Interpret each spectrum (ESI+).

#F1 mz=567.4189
81.0696 39 C6H9+
93.0696 51 C7H9+
95.0853 39 C7H11+
105.0696 66 C8H9+
107.0853 64 C8H11+
109.1009 40 C8H13+
119.0854 100 C9H11+
121.1010 66 C9H13+
131.0853 28 C10H11+
133.1010 72 C10H13+
135.1167 34 C10H15+
137.0960 22 C9H13O+
145.1011 88 C11H13+
147.1167 47 C11H15+
157.1010 44 C12H13+
159.1166 50 C12H15+
171.1168 27 C13H15+
173.1326 34 C13H17+
175.1484 25 C13H19+
183.1169 27 C14H15+
185.1327 25 C14H17+
197.1324 30 C15H17+
Result: Composition C40H55O2+; not identified further. Class: Prenol lipids. RT 1011 s.

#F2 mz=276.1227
70.0647 11 C4H8N+
98.0596 31 C5H8NO+ (C10H10O3 lost)
119.0488 3
147.0438 6 C9H7O2+ (C6H11NO2 lost)
162.0309 8
175.0389 12 C10H7O3+ (C5H11NO lost)
190.0258 49 C10H6O4+•
205.0494 100 C11H9O4+ (C4H9N lost)
Result: C15H18NO4+; most likely C15H17NO4 as [M+H]+. No structure assigned. RT 1019 s.
Chance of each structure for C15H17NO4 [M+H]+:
  COc1cc2c(cc1C=CC(=O)N1CCCC1)OCO2: 0.49
  COc1cc(C=CC(=O)N2CCCC2)cc2c1OCO2: 0.05
  something else: 0.46

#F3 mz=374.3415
67.0540 9 C5H7+
69.0696 30 C5H9+
81.0696 10 C6H9+
83.0853 2
84.0805 25 C5H10N+
86.0962 100 C5H12N+
93.0696 3
95.0853 8 C7H11+
107.0851 2
109.1009 4 C8H13+
112.0755 95 C6H10NO+
121.1011 3
135.1170 2
154.1224 6 C9H16NO+
168.1382 6 C10H18NO+
180.1383 3
182.1541 4
194.1541 2
196.1701 2
374.3427 7 C25H44NO+ precursor
Result: Composition C25H44NO+; not identified further. Class: Piperidines. RT 1009 s.

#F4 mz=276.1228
70.0648 12 C4H8N+
98.0598 31 C5H8NO+ (C10H10O3 lost)
119.0489 4
147.0438 6 C9H7O2+ (C6H11NO2 lost)
162.0311 9
175.0390 12 C10H7O3+ (C5H11NO lost)
190.0259 47 C10H6O4+•
205.0496 100 C11H9O4+ (C4H9N lost)
Result: C15H18NO4+; most likely C15H17NO4 as [M+H]+. No structure assigned. RT 1004 s.
Chance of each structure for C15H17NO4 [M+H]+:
  COc1cc2c(cc1C=CC(=O)N1CCCC1)OCO2: 0.49
  COc1cc(C=CC(=O)N2CCCC2)cc2c1OCO2: 0.05
  something else: 0.46

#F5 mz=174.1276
55.0541 7
57.0698 18 C4H9+ (C8H7N lost)
79.0541 7 C6H7+ (C6H9N lost)
81.0695 4
86.0598 4
91.0540 19 C7H7+ (C5H9N lost)
106.0650 30 C7H8N+ (C5H8 lost)
117.0571 17 C8H7N+•
118.0650 65 C8H8N+ (C4H8 lost)
130.0651 15 C9H8N+ (C3H8 lost)
131.0731 14 C9H9N+•
132.0807 100 C9H10N+ (C3H6 lost)
142.0788 4
144.0807 35 C10H10N+ (C2H6 lost)
145.0885 26 C10H11N+•
145.0994 5
146.0965 5 C10H12N+ (C2H4 lost)
158.0964 21 C11H12N+ (CH4 lost)
159.1044 36 C11H13N+•
174.1278 49 C12H16N+ precursor
Result: Neutral formula C12H15N ([M+H]+); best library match 2,2,4-Trimethyl-1,2-dihydroquinoline, SMILES C1(C)(C)C=C(C)c2ccccc2N1. (Quinolines and derivatives). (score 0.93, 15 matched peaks). RT 1051 s.

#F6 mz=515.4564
70.0647 20 C4H8N+
72.0803 91 C4H10N+
81.0693 6 C6H9+
84.0802 3
86.0959 51 C5H12N+
89.0598 3
92.0874 2
95.0848 6 C7H11+
98.0595 13 C5H8NO+
109.1011 3
121.1004 4 C9H13+
359.2936 7 C24H39O2+ (C9H20N2 lost)
373.3114 3
402.3727 95 C27H48NO+ (C6H11NO lost)
416.3888 100 C28H50NO+ (C5H9NO lost)
430.3679 52 C28H48NO2+ (C5H11N lost)
444.3838 46 C29H50NO2+ (C4H9N lost)
492.2363 3
515.4568 34 C33H59N2O2+ precursor
Result: Best formula C33H58N2O2 as [M+H]+; not identified further. RT 1009 s.

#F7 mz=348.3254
67.0540 5 C5H7+
69.0697 33 C5H9+
81.0696 6 C6H9+
83.0853 3
84.0806 25 C5H10N+
86.0962 94 C5H12N+
95.0853 6 C7H11+
109.1010 3
112.0755 100 C6H10NO+
154.1226 7 C9H16NO+ (C14H26 lost)
168.1385 5 C10H18NO+ (C13H24 lost)
180.1385 2
182.1544 3
348.3268 15 C23H42NO+ precursor
Result: Composition C23H42NO+; not identified further. Class: Piperidines. RT 1008 s.

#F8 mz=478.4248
70.0648 27 C4H8N+
72.0805 100 C4H10N+
81.0695 2
89.0591 3
95.0855 4
98.0598 13 C5H8NO+
170.1363 2
361.3448 3
432.4210 30
460.4176 11
Result: C30H56NO3+; most likely C30H55NO3 as [M+H]+. No structure assigned. RT 1023 s.

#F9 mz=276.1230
70.0650 13 C4H8N+
98.0598 35 C5H8NO+ (C10H10O3 lost)
119.0491 4
147.0441 6 C9H7O2+ (C6H11NO2 lost)
162.0310 8
175.0390 12 C10H7O3+ (C5H11NO lost)
190.0259 49 C10H6O4+•
205.0495 100 C11H9O4+ (C4H9N lost)
Result: Composition C15H18NO4+; not identified further. RT 1013 s.

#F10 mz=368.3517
69.0697 25 C5H9+
84.0806 7 C5H10N+
86.0962 80 C5H12N+
112.0755 100 C6H10NO+
154.1224 8 C9H16NO+
168.1383 6 C10H18NO+
182.1539 4
196.1693 2
350.3406 56 C23H44NO+ (H2O lost)
Result: C23H46NO2+; most likely C23H45NO2 as [M+H]+. No structure assigned. RT 1006 s.
Chance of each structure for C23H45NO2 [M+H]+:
  CCCCCCC(O)CCCCCCCCCCC(=O)N1CCCCC1 (in silico): 0.12
  CCCCCCCCCCCCCCCC(O)CC(=O)N1CCCCC1 (in silico): 0.04
  something else: 0.84

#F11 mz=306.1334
70.0646 10 C4H8N+
72.0805 8 C4H10N+
98.0596 33 C5H8NO+
121.0644 3
192.0414 8
205.0495 3
220.0367 79 C11H8O5+•
235.0602 100 C12H11O5+ (C4H9N lost)
Result: Composition C16H20NO5+; not identified further. RT 1015 s.

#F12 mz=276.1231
70.0653 13 C4H8N+
98.0602 34 C5H8NO+ (C10H10O3 lost)
119.0493 4
147.0443 6 C9H7O2+ (C6H11NO2 lost)
162.0314 7
175.0392 12 C10H7O3+ (C5H11NO lost)
190.0261 49 C10H6O4+•
205.0497 100 C11H9O4+ (C4H9N lost)
Result: C15H18NO4+; most likely C15H17NO4 as [M+H]+. No structure assigned. RT 1027 s.
Chance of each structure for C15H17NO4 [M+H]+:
  COc1cc2c(cc1C=CC(=O)N1CCCC1)OCO2: 0.49
  COc1cc(C=CC(=O)N2CCCC2)cc2c1OCO2: 0.05
  something else: 0.46

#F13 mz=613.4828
79.0540 33 C6H7+
81.0696 95 C6H9+
93.0696 70 C7H9+
95.0853 87 C7H11+
105.0696 71 C8H9+
107.0853 69 C8H11+
109.1009 72 C8H13+
119.0854 94 C9H11+
121.1010 89 C9H13+
131.0854 42 C10H11+
133.1010 87 C10H13+
135.1167 46 C10H15+
145.1011 100 C11H13+
147.1168 69 C11H15+
157.1010 56 C12H13+
159.1167 64 C12H15+
161.1323 31 C12H17+
171.1170 41 C13H15+
173.1327 58 C13H17+
175.1483 34 C13H19+
185.1326 32 C14H17+
197.1324 32 C15H17+
Result: Ion formula probably C39H65O5+. RT 1010 s.

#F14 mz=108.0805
65.0384 12 C5H5+ (C2H5N lost)
67.0540 19 C5H7+ (C2H3N lost)
79.0542 1 C6H7+ (CH3N lost)
80.0491 1 C5H6N+ (C2H4 lost)
92.0493 3 C6H6N+ (CH4 lost)
93.0570 6 C6H7N+•
108.0805 100 C7H10N+ precursor
Result: Composition C7H10N+; not identified further. Class: Pyridines and derivatives. RT 1043 s.

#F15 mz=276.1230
70.0648 12 C4H8N+
98.0598 32 C5H8NO+ (C10H10O3 lost)
119.0488 3
147.0440 6 C9H7O2+ (C6H11NO2 lost)
162.0311 8
175.0392 13 C10H7O3+ (C5H11NO lost)
190.0261 52 C10H6O4+•
205.0497 100 C11H9O4+ (C4H9N lost)
Result: C15H18NO4+; most likely C15H17NO4 as [M+H]+. No structure assigned. RT 1042 s.
Chance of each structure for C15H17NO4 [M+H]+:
  COc1cc2c(cc1C=CC(=O)N1CCCC1)OCO2: 0.49
  COc1cc(C=CC(=O)N2CCCC2)cc2c1OCO2: 0.05
  something else: 0.46

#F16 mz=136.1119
55.0540 2 C4H7+ (C5H7N lost)
67.0540 11 C5H7+ (C4H7N lost)
79.0540 1
91.0540 3 C7H7+ (C2H7N lost)
93.0571 2
93.0696 3 C7H9+ (C2H5N lost)
95.0492 1
95.0853 2
107.0726 2
109.0757 2
120.0804 3 C8H10N+ (CH4 lost)
121.0884 51 C8H11N+•
136.1119 100 C9H14N+ precursor
Result: Composition C9H14N+; not identified further. RT 1023 s.

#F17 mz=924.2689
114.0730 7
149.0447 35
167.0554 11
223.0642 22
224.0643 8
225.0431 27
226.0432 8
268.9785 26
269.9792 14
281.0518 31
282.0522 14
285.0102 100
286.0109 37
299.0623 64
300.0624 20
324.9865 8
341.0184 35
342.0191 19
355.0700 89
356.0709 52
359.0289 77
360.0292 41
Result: No confident match or formula. RT 1028 s.

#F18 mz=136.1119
55.0541 2 C4H7+ (C5H7N lost)
67.0539 10 C5H7+ (C4H7N lost)
79.0539 1
91.0540 3 C7H7+ (C2H7N lost)
93.0567 2
93.0695 2 C7H9+ (C2H5N lost)
95.0491 1
95.0851 1
106.0651 1
107.0724 1
108.0805 1
109.0102 2
109.0760 1
120.0805 3 C8H10N+ (CH4 lost)
121.0883 47 C8H11N+•
136.1119 100 C9H14N+ precursor
Result: Composition C9H14N+; not identified further. RT 1015 s.

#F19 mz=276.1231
70.0649 12 C4H8N+
98.0598 33 C5H8NO+ (C10H10O3 lost)
119.0489 3
147.0438 7 C9H7O2+ (C6H11NO2 lost)
162.0309 9
175.0388 11 C10H7O3+ (C5H11NO lost)
190.0257 52 C10H6O4+•
205.0492 100 C11H9O4+ (C4H9N lost)
Result: C15H18NO4+; most likely C15H17NO4 as [M+H]+. No structure assigned. RT 1048 s.
Chance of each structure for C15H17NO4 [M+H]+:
  COc1cc2c(cc1C=CC(=O)N1CCCC1)OCO2: 0.49
  COc1cc(C=CC(=O)N2CCCC2)cc2c1OCO2: 0.05
  something else: 0.46

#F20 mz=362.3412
67.0538 9 C5H7+
69.0694 10 C5H9+
70.0647 9 C4H8N+
72.0803 80 C4H10N+
79.0537 2
81.0694 15 C6H9+
83.0851 7 C6H11+
93.0694 3 C7H9+
95.0850 14 C7H11+
97.1007 5 C7H13+
98.0596 68 C5H8NO+
109.1007 7 C8H13+
114.0908 5 C6H12NO+
123.1163 3
124.0752 5 C7H10NO+
126.0908 4 C7H12NO+
152.1065 5 C9H14NO+
236.2003 3
250.2165 3
264.2318 3 C17H30NO+ (C7H14 lost)
278.2476 2
362.3412 100 C24H44NO+ precursor
Result: Composition C24H44NO+; not identified further. Class: Pyrrolidines. RT 1017 s.

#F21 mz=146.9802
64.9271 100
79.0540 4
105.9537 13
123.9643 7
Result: No annotation. RT 1028 s.

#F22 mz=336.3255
69.0697 4
70.0650 7 C4H8N+
72.0806 79 C4H10N+
83.0854 2
98.0598 100 C5H8NO+
126.0912 3
140.1069 12 C8H14NO+ (C14H28 lost)
154.1225 10 C9H16NO+ (C13H26 lost)
168.1382 7 C10H18NO+ (C12H24 lost)
182.1539 4 C11H20NO+ (C11H22 lost)
196.1695 2
336.3255 32 C22H42NO+ precursor
Result: Composition C22H42NO+; not identified further. Class: Pyrrolidines. RT 1011 s.

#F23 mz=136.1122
55.0540 2 C4H7+ (C5H7N lost)
67.0540 12 C5H7+ (C4H7N lost)
68.0491 1
91.0540 3 C7H7+ (C2H7N lost)
93.0571 2
93.0696 3 C7H9+ (C2H5N lost)
94.0649 1
95.0852 1
107.0728 2
109.0104 1
109.0758 2
120.0805 4 C8H10N+ (CH4 lost)
121.0883 52 C8H11N+•
136.1119 100 C9H14N+ precursor
Result: Composition C9H14N+; not identified further. RT 1051 s.

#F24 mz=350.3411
69.0698 25 C5H9+
83.0854 3
84.0806 7 C5H10N+
86.0963 100 C5H12N+
89.0596 3
112.0755 65 C6H10NO+
140.1070 3
154.1225 12 C9H16NO+ (C14H28 lost)
168.1383 8 C10H18NO+ (C13H26 lost)
182.1539 6 C11H20NO+ (C12H24 lost)
196.1695 4 C12H22NO+ (C11H22 lost)
210.1855 2
350.3409 34 C23H44NO+ precursor
Result: Composition C23H44NO+; not identified further. Class: Piperidines. RT 1015 s.

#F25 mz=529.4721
72.0803 65 C4H10N+
81.0695 3
86.0960 4 C5H12N+
95.0851 3
98.0596 8 C5H8NO+
121.1007 2
359.3300 2
387.3247 5 C26H43O2+ (C8H18N2 lost)
416.3887 6 C28H50NO+ (C6H11NO lost)
430.4039 100 C29H52NO+ (C5H9NO lost)
440.3880 2
444.3832 3
458.3983 48 C30H52NO2+ (C4H9N lost)
529.4714 23 C34H61N2O2+ precursor
Result: Ion formula probably C34H61N2O2+. RT 1041 s.
Chance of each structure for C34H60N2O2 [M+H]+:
  O=C(C=CCCCCCCCCCCCCCCCCCCCCC=CC(=O)N1CCCC1)N1CCCC1 (in silico): 0.10
  something else: 0.90

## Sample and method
Sample origin: Piper
Mass spectrometer: Orbitrap ID-X
Preparation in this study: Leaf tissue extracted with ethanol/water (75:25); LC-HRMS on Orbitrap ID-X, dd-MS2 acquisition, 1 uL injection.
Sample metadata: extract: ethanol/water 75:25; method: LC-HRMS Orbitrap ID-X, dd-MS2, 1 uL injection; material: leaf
Study: Piper Plants LC-HRMS Screening
